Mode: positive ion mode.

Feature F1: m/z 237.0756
major (25-100%) | 145.029 [C9H5O2+ (loss of C3H8O3)],177.055 [C10H9O3+ (loss of C2H4O2)]
minor (0-25%) | 86.096,123.081 [C8H11O+],142.123,178.058,191.071 [C11H11O3+ (loss of CH2O2)],219.065 [C12H11O4+ (loss of H2O)]
What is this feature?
C12H13O5+; most likely C12H12O5 as [M+H]+. No structure assigned. Observed at 214 s.

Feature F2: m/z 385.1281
major (25-100%) | 137.060 [C8H9O2+],177.055 [C10H9O3+]
minor (0-25%) | 138.063,145.029 [C9H5O2+],178.058,207.065 [C11H11O4+],215.071 [C13H11O3+],219.065 [C12H11O4+],249.076 [C13H13O5+]
Best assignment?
C21H21O7+; most likely C21H20O7 as [M+H]+. No structure assigned. Observed at 214 s.

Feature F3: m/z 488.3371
major (25-100%) | 70.065 [C4H8N+],121.065 [C8H9O+],135.081 [C9H11O+],253.195 [C19H25+],255.211 [C19H27+],271.206 [C19H27O+],273.221 [C19H29O+],383.295 [C26H39O2+],412.321 [C27H42NO2+ (loss of C2H4O3)],428.316 [C27H42NO3+ (loss of C2H4O2)],429.319,430.332 [C27H44NO3+ (loss of C2H2O2)],488.337 [C29H46NO5+ (precursor)]
minor (0-25%) | 100.076 [C5H10NO+],107.086 [C8H11+],147.081 [C10H11O+],147.117 [C11H15+],159.117 [C12H15+],161.096 [C11H13O+],161.133 [C12H17+],381.280 [C26H37O2+],410.306 [C27H40NO2+ (loss of C2H6O3)]
Best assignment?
Composition C29H46NO5+; not identified further. Likely class: Steroids and steroid derivatives. Observed at 220 s.

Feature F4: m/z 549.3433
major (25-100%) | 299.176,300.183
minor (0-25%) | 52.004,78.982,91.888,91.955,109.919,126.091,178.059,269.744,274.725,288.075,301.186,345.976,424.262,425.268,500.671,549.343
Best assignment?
No confident match or formula. Observed at 222 s.

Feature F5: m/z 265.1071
major (25-100%) | 177.055 [C10H9O3+ (loss of C4H8O2)]
minor (0-25%) | 145.029 [C9H5O2+],171.081 [C12H11O+ (loss of C2H6O4)],178.058,205.086 [C12H13O3+ (loss of C2H4O2)],247.096 [C14H15O4+ (loss of H2O)],265.107 [C14H17O5+ (precursor)]
Identity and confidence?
Composition C14H17O5+; not identified further. Observed at 223 s.

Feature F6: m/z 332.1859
major (25-100%) | 121.065 [C8H9O+],133.065 [C9H9O+],147.081 [C10H11O+],149.060 [C9H9O2+]
minor (0-25%) | 67.055 [C5H7+],81.070 [C6H9+],93.070 [C7H9+],95.086 [C7H11+],97.065 [C6H9O+],105.070 [C8H9+],107.049 [C7H7O+],109.102 [C8H13+],113.060 [C6H9O2+],121.102 [C9H13+],134.069,148.084,150.064,159.081 [C11H11O+],273.124,279.138 [C19H19O2+ (loss of 2 H2O + NH3)],297.149 [C19H21O3+ (loss of H2O + NH3)]
Annotation?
C19H26NO4+; most likely C19H22O4 as [M+NH4]+. No structure assigned. Likely class: Diarylheptanoids. Observed at 224 s.

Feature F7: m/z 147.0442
major (25-100%) | 91.054 [C7H7+ (loss of C2O2)],119.049 [C8H7O+ (loss of CO)],123.965,147.044 [C9H7O2+ (precursor)]
minor (0-25%) | 64.928,84.044,105.954,120.053
Annotation?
Composition C9H7O2+; not identified further. Observed at 227 s.

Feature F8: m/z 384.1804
major (25-100%) | 147.044 [C9H7O2+],177.055 [C10H9O3+]
minor (0-25%) | 145.029 [C9H5O2+],148.048,178.058
Annotation?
Composition C22H26NO5+; not identified further. Observed at 231 s.

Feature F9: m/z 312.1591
major (25-100%) | 107.049 [C7H7O+],121.065 [C8H9O+],147.044 [C9H7O2+]
minor (0-25%) | 58.066 [C3H8N+],93.070 [C7H9+],95.086 [C7H11+],108.053,122.068,133.065 [C9H9O+],145.065 [C10H9O+],147.081 [C10H11O+],148.048,148.076 [C9H10NO+],149.060 [C9H9O2+],150.063,163.075 [C10H11O2+],164.107 [C10H14NO+],206.118 [C12H16NO2+],277.216,312.160 [C19H22NO3+ (precursor)]
Annotation?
Composition C19H22NO3+; not identified further. Observed at 232 s.

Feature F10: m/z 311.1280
major (25-100%) | 107.049 [C7H7O+],121.065 [C8H9O+],147.044 [C9H7O2+],149.060 [C9H9O2+]
minor (0-25%) | 122.068,131.050 [C9H7O+],133.065 [C9H9O+],145.065 [C10H9O+],147.081 [C10H11O+],148.048,163.076 [C10H11O2+],164.107,206.118,293.117 [C19H17O3+ (loss of H2O)],311.128 [C19H19O4+ (precursor)]
Best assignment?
Composition C19H19O4+; not identified further. Likely class: Diarylheptanoids. Observed at 233 s.

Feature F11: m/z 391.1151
major (25-100%) | 391.115 [C21H20NaO6+ (precursor)]
minor (0-25%) | 57.070 [C4H9+],71.086 [C5H11+],149.023 [C8H5O3+],150.027,167.034 [C8H7O4+]
Which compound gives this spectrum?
C21H20NaO6+; most likely C21H20O6 as [M+Na]+. No structure assigned. Observed at 233 s.
Ranked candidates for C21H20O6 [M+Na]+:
curcumin, COc1cc(C=CC(=O)CC(=O)C=Cc2ccc(O)c(OC)c2)ccc1O 18%
other 82%

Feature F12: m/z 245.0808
major (25-100%) | 161.060 [C10H9O2+ (loss of C4H4O2)],175.076 [C11H11O2+ (loss of C3H2O2)]
minor (0-25%) | 162.063,176.079,180.175,213.055 [C13H9O3+ (loss of CH4O)],226.180,227.184,245.081 [C14H13O4+ (precursor)]
What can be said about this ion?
Composition C14H13O4+; not identified further. Observed at 233 s.
Ranked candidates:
COc1cc(C=CC2CC(O)=CC(=O)O2)ccc1O as [M+H-H2O]+ 7%
COc1ccc(C=Cc2cc(=O)cc(O)o2)cc1 as [M+H]+ (in silico) 4%
other 89%

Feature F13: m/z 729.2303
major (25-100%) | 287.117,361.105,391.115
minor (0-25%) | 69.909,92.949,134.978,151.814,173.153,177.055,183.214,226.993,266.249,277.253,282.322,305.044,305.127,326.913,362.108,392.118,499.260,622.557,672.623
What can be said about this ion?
Not annotated. Observed at 235 s.

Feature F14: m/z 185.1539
major (25-100%) | 69.070 [C5H9+],81.070 [C6H9+],83.086 [C6H11+],84.960,93.070 [C7H9+ (loss of C4H12O2)],97.065 [C6H9O+ (loss of C5H12O)],107.086 [C8H11+ (loss of C3H10O2)],121.101 [C9H13+ (loss of C2H8O2)],123.117 [C9H15+ (loss of C2H6O2)],145.029,149.133 [C11H17+ (loss of 2 H2O)],167.143 [C11H19O+ (loss of H2O)]
minor (0-25%) | 55.055 [C4H7+],57.070 [C4H9+],67.055 [C5H7+],71.086 [C5H11+],95.086 [C7H11+ (loss of C4H10O2)],97.101 [C7H13+ (loss of C4H8O2)],109.101 [C8H13+ (loss of C3H8O2)],111.081 [C7H11O+ (loss of C4H10O)],125.096 [C8H13O+ (loss of C3H8O)],150.136
Which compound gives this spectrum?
Composition C11H21O2+; not identified further. Observed at 236 s.

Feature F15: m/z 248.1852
major (25-100%) | 121.101 [C9H13+],124.087,149.133 [C11H17+ (loss of CH9NO4)],167.143 [C11H19O+ (loss of CH7NO3)],185.154 [C11H21O2+ (loss of CH5NO2)],231.159 [C12H23O4+ (loss of NH3)]
minor (0-25%) | 71.049 [C4H7O+],79.054 [C6H7+],81.070 [C6H9+],83.086 [C6H11+],93.070 [C7H9+],95.086 [C7H11+],97.065 [C6H9O+],107.086 [C8H11+],111.081 [C7H11O+],125.091,135.117 [C10H15+],150.136,168.147,186.157,213.149 [C12H21O3+ (loss of H2O + NH3)],232.163
Best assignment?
C12H26NO4+; most likely C12H22O4 as [M+NH4]+. No structure assigned. Observed at 237 s.

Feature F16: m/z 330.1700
major (25-100%) | 121.065 [C8H9O+],147.081 [C10H11O+],149.060 [C9H9O2+]
minor (0-25%) | 107.049 [C7H7O+],122.068,148.084,150.063,295.133 [C19H19O3+ (loss of H2O + NH3)],296.136
What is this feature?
Composition C19H24NO4+; not identified further. Observed at 239 s.

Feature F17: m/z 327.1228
major (25-100%) | 137.060 [C8H9O2+],145.029 [C9H5O2+],177.055 [C10H9O3+],203.071 [C12H11O3+],327.123 [C19H19O5+ (precursor)]
minor (0-25%) | 91.889,117.034 [C8H5O+],121.065 [C8H9O+],125.060 [C7H9O2+],138.063,143.049 [C10H7O+],146.032,149.060 [C9H9O2+],151.039 [C8H7O3+],161.060 [C10H9O2+],171.044 [C11H7O2+],175.076 [C11H11O2+],178.058,178.123,204.074,249.091 [C17H13O2+ (loss of C2H6O3)],277.086 [C18H13O3+ (loss of CH6O2)]
Annotation?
Composition C19H19O5+; not identified further. Observed at 240 s.

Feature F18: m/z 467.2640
major (25-100%) | 155.086 [C12H11+],157.101 [C12H13+],159.117 [C12H15+],161.096 [C11H13O+],165.091 [C10H13O2+],183.117 [C14H15+],199.149 [C15H19+],203.107 [C13H15O2+],209.133 [C16H17+],223.148 [C17H19+],227.143 [C16H19O+],233.133 [C18H17+],245.154 [C16H21O2+],251.143 [C18H19O+],269.154,273.148 [C17H21O3+]
minor (0-25%) | 137.097 [C9H13O+],143.086 [C11H11+],145.101 [C11H13+],185.133 [C14H17+],229.122 [C15H17O2+],252.147
Identity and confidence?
C25H39O8+; most likely C25H38O8 as [M+H]+. No structure assigned. Observed at 240 s.

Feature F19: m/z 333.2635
major (25-100%) | 67.055 [C5H7+],81.070 [C6H9+],95.086 [C7H11+],279.232 [C18H31O2+ (loss of 3 H2O)]
minor (0-25%) | 69.070 [C5H9+],85.101 [C6H13+],93.070 [C7H9+],97.065 [C6H9O+],107.086 [C8H11+],109.101 [C8H13+],113.096 [C7H13O+],121.101 [C9H13+],123.117 [C9H15+],133.101 [C10H13+],135.117 [C10H15+],137.133 [C10H17+],147.117 [C11H15+],149.133 [C11H17+],199.148,261.222 [C18H29O+ (loss of H8O4)],280.235,297.242
What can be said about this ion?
C18H37O5+; most likely C18H36O5 as [M+H]+. No structure assigned. Likely class: Fatty Acyls. Observed at 243 s.
Ranked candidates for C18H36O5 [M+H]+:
CCCCCC(O)C(O)CC(O)CCCCCCCCC(=O)O (in silico) 5%
9,10,13-trihydroxystearic acid, CCCCCC(O)CCC(O)C(O)CCCCCCCC(=O)O 4%
9,12,13-trihydroxyoctadecanoic acid, CCCCCC(O)C(O)CCC(O)CCCCCCCC(=O)O (in silico) 3%
other 88%

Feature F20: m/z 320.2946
major (25-100%) | 320.295 [C21H38NO+ (precursor)]
minor (0-25%) | 55.055 [C4H7+],69.070 [C5H9+],80.050 [C5H6N+],81.053,83.086 [C6H11+],97.101 [C7H13+]
Annotation?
C21H38NO+; most likely C21H38NO as [M]+. No structure assigned. Likely class: Pyridines and derivatives. Observed at 253 s.
Ranked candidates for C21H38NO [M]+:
16-pyridin-1-ium-1-ylhexadecan-1-ol, OCCCCCCCCCCCCCCCC[n+]1ccccc1 16%
other 84%

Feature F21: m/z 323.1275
major (25-100%) | 107.049 [C7H7O+],137.060 [C8H9O2+],145.029 [C9H5O2+],147.044 [C9H7O2+],177.055 [C10H9O3+],223.075 [C15H11O2+],229.086 [C14H13O3+ (loss of C6H6O)],255.102 [C16H15O3+ (loss of C4H4O)]
minor (0-25%) | 108.053,121.029 [C7H5O2+],131.049 [C9H7O+],161.060 [C10H9O2+],163.039 [C9H7O3+],173.060 [C11H9O2+],197.060 [C13H9O2+],199.076 [C13H11O2+],203.071 [C12H11O3+],230.089,256.105,279.102 [C18H15O3+ (loss of C2H4O)],307.096 [C19H15O4+ (loss of CH4)],323.127 [C20H19O4+ (precursor)]
Best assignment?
C20H19O4+; most likely C20H18O4 as [M+H]+. No structure assigned. Observed at 253 s.
Ranked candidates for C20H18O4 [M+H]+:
COc1cc(C=CC(=O)C=CC=Cc2ccc(O)cc2)ccc1O 41%
COc1cc(C=CC=CC(=O)C=Cc2ccc(O)cc2)ccc1O 5%
other 54%

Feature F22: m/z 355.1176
major (25-100%) | 145.029 [C9H5O2+],177.055 [C10H9O3+]
minor (0-25%) | 137.060 [C8H9O2+],178.058,203.071 [C12H11O3+],231.065 [C13H11O4+],259.096 [C15H15O4+ (loss of C5H4O2)]
What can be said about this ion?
Composition C20H19O6+; not identified further. Likely class: Cinnamic acids and derivatives. Observed at 254 s.

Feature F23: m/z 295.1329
major (25-100%) | 107.049 [C7H7O+],121.065 [C8H9O+],147.081 [C10H11O+],149.060 [C9H9O2+]
minor (0-25%) | 90.977,122.068,131.049 [C9H7O+],133.065 [C9H9O+],150.063,295.133 [C19H19O3+ (precursor)]
What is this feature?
Composition C19H19O3+; not identified further. Observed at 260 s.

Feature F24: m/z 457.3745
major (25-100%) | 158.092 [C6H12N3O2+],175.119 [C6H15N4O2+],457.375 [C24H49N4O4+ (precursor)]
minor (0-25%) | 64.978,67.055 [C5H7+],70.065 [C4H8N+],81.070 [C6H9+],91.889,112.087 [C5H10N3+],113.071 [C5H9N2O+],115.087 [C5H11N2O+],116.071 [C5H10NO2+],121.102 [C9H13+],143.083,149.096 [C10H13O+],221.093 [C11H13N2O3+],229.032,292.041,380.316 [C23H42NO3+ (loss of CH7N3O)],422.338 [C24H44N3O3+ (loss of H2O + NH3)]
What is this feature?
C24H49N4O4+; most likely C24H48N4O4 as [M+H]+. No structure assigned. Observed at 266 s.
Ranked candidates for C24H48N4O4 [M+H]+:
CCCCCCCCCCCCCCCC(O)CC(=O)NC(CCCNC(=N)N)C(=O)O (in silico) 8%
CCCCCCC(O)CCCCCCCCCCC(=O)NC(CCCNC(=N)N)C(=O)O (in silico) 7%
other 85%

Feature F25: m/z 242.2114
major (25-100%) | 81.070 [C6H9+],83.086 [C6H11+],95.086 [C7H11+],97.101 [C7H13+],109.101 [C8H13+],189.165 [C14H21+ (loss of 2 H2O + NH3)],226.081,226.180 [C13H24NO2+ (loss of CH4)]
minor (0-25%) | 57.070 [C4H9+],67.055 [C5H7+],69.070 [C5H9+],93.070 [C7H9+],107.086 [C8H11+],107.967,111.117 [C8H15+],121.101 [C9H13+],123.117 [C9H15+],125.096 [C8H13O+],133.102 [C10H13+],163.148 [C12H19+ (loss of C2H9NO2)],180.175 [C12H22N+ (loss of C2H6O2)],207.175 [C14H23O+ (loss of H2O + NH3)]
Best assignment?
Composition C14H28NO2+; not identified further. Observed at 269 s.
